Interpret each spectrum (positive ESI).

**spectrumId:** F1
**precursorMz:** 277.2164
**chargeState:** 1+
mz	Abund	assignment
79.054	407	C6H7+
81.070	449	C6H9+
91.054	216	C7H7+
93.070	934	C7H9+
95.086	346	C7H11+
99.081	125	C6H11O+
105.070	207	C8H9+
107.085	664	C8H11+
109.101	148	C8H13+
119.086	192	C9H11+
121.101	613
133.101	214
135.117	762	C10H15+
149.132	267	C11H17+
151.112	200	C10H15O+
161.133	116	C12H17+
179.143	214	C12H19O+ loss of C6H10O
277.216	999	C18H29O2+ precursor
ID: Ion formula C18H29O2+; adduct and structure open. Elutes at 7.2 min.

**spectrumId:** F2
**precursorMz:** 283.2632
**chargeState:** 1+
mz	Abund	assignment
79.054	202	C6H7+
81.070	801	C6H9+
83.086	964	C6H11+
93.070	455	C7H9+
95.086	759	C7H11+
97.065	446	C6H9O+
97.101	839	C7H13+
107.086	579	C8H11+
109.101	451	C8H13+
111.080	280	C7H11O+
111.117	295	C8H15+
121.101	845
123.117	325	C9H15+
135.117	839	C10H15+
149.132	592	C11H17+
163.148	358
219.211	999	C16H27+ loss of C2H8O2
237.221	690	C16H29O+ loss of C2H6O
ID: Ion formula C18H35O2+; adduct and structure open. Elutes at 7.0 min.

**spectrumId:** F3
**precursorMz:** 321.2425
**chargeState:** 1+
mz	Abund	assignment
81.070	34	C6H9+
95.049	67	C6H7O+
95.085	42	C7H11+
99.080	24	C6H11O+
107.085	34	C8H11+
109.101	26	C8H13+
119.086	27	C9H11+
121.101	27
133.101	25
145.101	24	C11H13+
151.112	119	C10H15O+
159.116	25	C12H15+
163.111	32	C11H15O+
165.127	50	C11H17O+
177.127	32	C12H17O+
275.201	61	C18H27O2+ loss of C2H6O
293.211	148	C18H29O3+ loss of C2H4
321.242	999	C20H33O3+ precursor
ID: Likely formula C20H32O3 ([M+H]+, ion C20H33O3+). Elutes at 6.8 min.

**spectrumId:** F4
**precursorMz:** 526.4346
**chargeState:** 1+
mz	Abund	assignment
81.070	64	C6H9+
85.101	191	C6H13+
89.060	999
93.070	68	C7H9+
95.085	71	C7H11+
97.101	42	C7H13+
105.070	51	C8H9+
107.085	47	C8H11+
111.080	45	C7H11O+
117.091	43	C6H13O2+
121.101	42
133.086	327
133.101	47
145.102	45	C11H13+
177.112	112
271.263	39
327.200	89	C14H31O8+
509.404	139	C27H57O8+ loss of NH3
ID: Likely formula C27H56O8 ([M+NH4]+, ion C27H60NO8+). Elutes at 6.9 min.
Ranked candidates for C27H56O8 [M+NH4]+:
- CCCCCCCCCCCCCOCCOCCOCCOCCOCCOCCOCCO, p=0.19
- CCCCCCCCCCCC(C)OCCOCCOCCOCCOCCOCCOCCO (in silico), p=0.10
- something else, p=0.71

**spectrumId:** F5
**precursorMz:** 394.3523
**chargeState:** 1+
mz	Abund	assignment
85.101	265	C6H13+
89.060	999
99.117	46	C7H15+
107.070	60	C4H11O3+
126.103	20
133.086	499
140.994	20
151.096	86	C6H15O4+
177.113	112
195.123	570	C8H19O5+
377.326	432	C21H45O5+ loss of NH3
ID: Likely formula C21H44O5 ([M+NH4]+, ion C21H48NO5+). Likely class: Organooxygen compounds. Elutes at 6.7 min.
Ranked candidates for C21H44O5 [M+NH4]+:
- 2-[2-[2-(2-tridecoxyethoxy)ethoxy]ethoxy]ethanol, CCCCCCCCCCCCCOCCOCCOCCOCCO, p=0.13
- 2-[2-[2-(2-tridecan-7-yloxyethoxy)ethoxy]ethoxy]ethanol, CCCCCCC(CCCCCC)OCCOCCOCCOCCO, p=0.06
- CCCCCCCCCCCC(C)OCCOCCOCCOCCO (in silico), p=0.04
- something else, p=0.77

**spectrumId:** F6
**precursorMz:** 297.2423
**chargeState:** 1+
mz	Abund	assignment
79.055	228	C6H7+
81.070	407	C6H9+
83.086	170	C6H11+
93.070	542	C7H9+
95.086	357	C7H11+
107.086	309	C8H11+
109.101	296	C8H13+
111.081	97	C7H11O+
121.101	999
123.117	221	C9H15+
131.085	131	C10H11+
133.101	118
135.117	638	C10H15+
149.132	238	C11H17+
205.195	627	C15H25+ loss of C3H8O3
215.179	299	C16H23+ loss of C2H10O3
233.190	187	C16H25O+ loss of C2H8O2
256.264	194
ID: Ion formula C18H33O3+; adduct and structure open. Elutes at 7.1 min.

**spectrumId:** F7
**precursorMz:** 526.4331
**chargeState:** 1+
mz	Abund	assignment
85.101	209	C6H13+
87.044	47	C4H7O2+
89.060	999
93.070	36
107.086	31
109.101	35
117.091	38
133.086	540
149.023	42
167.034	29
177.112	149
205.086	57
206.089	31
271.262	35
283.174	31
292.161	33
327.202	158	C14H31O8+
509.403	181	C27H57O8+ loss of NH3
ID: Likely formula C27H56O8 ([M+NH4]+, ion C27H60NO8+). Likely class: Organooxygen compounds. Elutes at 6.7 min.
Ranked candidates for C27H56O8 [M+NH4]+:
- CCCCCCCCCCCCCOCCOCCOCCOCCOCCOCCOCCO, p=0.19
- CCCCCCCCCCCC(C)OCCOCCOCCOCCOCCOCCOCCO (in silico), p=0.10
- something else, p=0.71

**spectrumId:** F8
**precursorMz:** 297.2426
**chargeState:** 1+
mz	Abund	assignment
79.054	505	C6H7+
81.070	490	C6H9+
83.086	325	C6H11+
85.101	398	C6H13+
93.070	266	C7H9+
95.086	999	C7H11+
97.065	251	C6H9O+
97.101	174	C7H13+
107.086	255	C8H11+
109.101	646	C8H13+
121.101	411
123.117	153	C9H15+
135.117	240	C10H15+
183.174	490	C12H23O+
233.226	155	C17H29+ loss of CH2O2 + H2O
251.237	349	C17H31O+ loss of CH2O2
279.232	876	C18H31O2+ loss of H2O
297.243	168	C18H33O3+ precursor
ID: Ion formula C18H33O3+; adduct and structure open. Elutes at 6.8 min.

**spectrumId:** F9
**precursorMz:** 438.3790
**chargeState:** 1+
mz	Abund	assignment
85.101	260	C6H13+
89.060	999
93.070	29
97.101	29
99.116	24
107.070	27
111.117	20
113.132	30
127.148	24
133.086	561
151.097	53	C6H15O4+
177.112	120
195.122	33
239.149	397	C10H23O6+
315.290	21
421.352	374	C23H49O6+ loss of NH3
ID: Likely formula C23H48O6 ([M+NH4]+, ion C23H52NO6+). Elutes at 6.7 min.
Ranked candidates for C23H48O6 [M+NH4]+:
- 2-[2-[2-[2-(2-tridecoxyethoxy)ethoxy]ethoxy]ethoxy]ethanol, CCCCCCCCCCCCCOCCOCCOCCOCCOCCO, p=0.30
- something else, p=0.70

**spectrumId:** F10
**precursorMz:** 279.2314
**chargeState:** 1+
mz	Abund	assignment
79.054	110	C6H7+
81.070	987	C6H9+
93.070	160	C7H9+
95.086	999	C7H11+
107.085	187	C8H11+
109.101	398	C8H13+
119.085	90	C9H11+
121.101	187
123.117	219	C9H15+
131.085	78	C10H11+
135.117	130	C10H15+
137.132	174	C10H17+
149.096	79	C10H13O+
149.133	88	C11H17+
159.117	94
177.127	81	C12H17O+
209.154	83	C13H21O2+ loss of C5H10
279.232	376	C18H31O2+ precursor
ID: Tentative: FA 18:3 (C18H30O2, [M+H]+). The chain is known only by its carbons and double bonds. Elutes at 7.0 min.

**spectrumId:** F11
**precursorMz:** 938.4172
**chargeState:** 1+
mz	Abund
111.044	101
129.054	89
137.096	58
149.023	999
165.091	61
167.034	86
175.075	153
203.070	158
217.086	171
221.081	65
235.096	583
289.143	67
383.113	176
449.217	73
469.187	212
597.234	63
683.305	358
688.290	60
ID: Not annotated. Elutes at 6.8 min.

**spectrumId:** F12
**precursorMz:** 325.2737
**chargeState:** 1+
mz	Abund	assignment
79.054	250	C6H7+
81.070	892	C6H9+
83.086	236	C6H11+
93.070	250	C7H9+
95.086	999	C7H11+
97.065	192	C6H9O+
97.101	177	C7H13+
107.086	359	C8H11+
109.101	618	C8H13+
121.101	442
123.117	190	C9H15+
135.117	397	C10H15+
149.132	199	C11H17+
173.133	165
183.174	174
289.253	223	C20H33O+ loss of 2 H2O
307.263	934	C20H35O2+ loss of H2O
325.272	196	C20H37O3+ precursor
ID: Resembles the [M+H]+ spectrum of FA 20:2 (m/z 309.2788); the precursor differs by +O. That gives C20H36O3 ([M+H]+). Reads as an extra oxygen (hydroxylated or oxidized form). The scaffold is a hypothesis. Elutes at 6.9 min.

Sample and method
Source given for the study: Homo sapiens
Mass spectrometer: Q Exactive
Material: surface swab
Setting: house
Extract: ethanol
Title: Homechem LCMS data
Keywords: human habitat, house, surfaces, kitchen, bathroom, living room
